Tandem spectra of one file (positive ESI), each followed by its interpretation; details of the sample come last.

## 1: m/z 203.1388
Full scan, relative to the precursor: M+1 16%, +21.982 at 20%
57.9825: 13 | 86.0963: 100 <C5H12N+> | 106.0395: 14 | 132.1016: 21 <C6H14NO2+ (loss of C3H5NO)>
Result: Ion C9H19N2O3+, likely [M+H]+ of C9H18N2O3; structure open. Confidence 0.90. RT = 481 s Collision energy 50.
Candidates for C9H18N2O3 [M+H]+, with the chance of each: Ala-Ile, CCC(C)C(NC(=O)C(C)N)C(=O)O, p=30%; Ala-Leu, CC(C)CC(NC(=O)C(C)N)C(=O)O, p=16%; not listed, p=54%

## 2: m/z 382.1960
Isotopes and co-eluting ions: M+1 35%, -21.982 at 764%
70.0649: 46 <C4H8N+> | 72.0810: 79 <C4H10N+> | 86.0963: 100 <C5H12N+> | 110.0711: 83 <C5H8N3+> | 156.0769: 95 <C6H10N3O2+> | 173.1287: 53 <C8H17N2O2+> | 344.7833: 53
Result: Ion C18H28N3O6+, likely [M+H]+ of C18H27N3O6; structure open. Confidence 0.95. RT = 481 s Collision energy 50.

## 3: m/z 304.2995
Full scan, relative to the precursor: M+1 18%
58.0650: 41 <C3H8N+> | 62.9915: 6 | 91.0541: 100 <C7H7+> | 93.8943: 6 | 131.0542: 6 | 162.8830: 7 | 212.2377: 18 <C14H30N+ (loss of C7H8)> | 304.3000: 38 <C21H38N+ precursor>
Result: Composition C21H38N+; not identified further. Likely class: Benzene and substituted derivatives. Confidence 1.00. RT = 481 s Collision energy 50.

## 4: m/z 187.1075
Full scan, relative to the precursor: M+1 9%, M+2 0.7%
44.0494: 20 <C2H6N+> | 55.0543: 4 <C4H7+> | 69.0699: 5 <C5H9+> | 70.0650: 100 <C4H8N+> | 71.0684: 28 | 72.0719: 10 | 72.0807: 30 <C4H10N+> | 84.0808: 6 <C5H10N+> | 86.0964: 35 <C5H12N+> | 118.0864: 4 <C5H12NO2+ (loss of C3H3NO)> | 126.0911: 4
Result: Composition C8H15N2O3+; not identified further. Confidence 1.00. RT = 481 s Collision energy 50.

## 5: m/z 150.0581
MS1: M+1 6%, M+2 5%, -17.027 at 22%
56.0494: 100 <C3H6N+ (loss of C2H6O2S)> | 61.0106: 63 <C2H5S+ (loss of C3H7NO2)> | 74.0236: 6 <C2H4NO2+ (loss of C3H8S)> | 74.0600: 4 <C3H8NO+ (loss of C2H4OS)> | 87.0265: 9 <C4H7S+ (loss of CH5NO2)> | 102.0548: 10 <C4H8NO2+ (loss of CH4S)> | 104.0527: 39 <C4H10NS+ (loss of CH2O2)> | 133.0315: 26 <C5H9O2S+ (loss of NH3)>
Result: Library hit: Methionine; C5H11NO2S; [M+H]+; CSCCC(N)C(=O)O. RT = 481 s Collision energy 50.

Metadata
MS platform: Thermo Orbitrap Exploris 240
Run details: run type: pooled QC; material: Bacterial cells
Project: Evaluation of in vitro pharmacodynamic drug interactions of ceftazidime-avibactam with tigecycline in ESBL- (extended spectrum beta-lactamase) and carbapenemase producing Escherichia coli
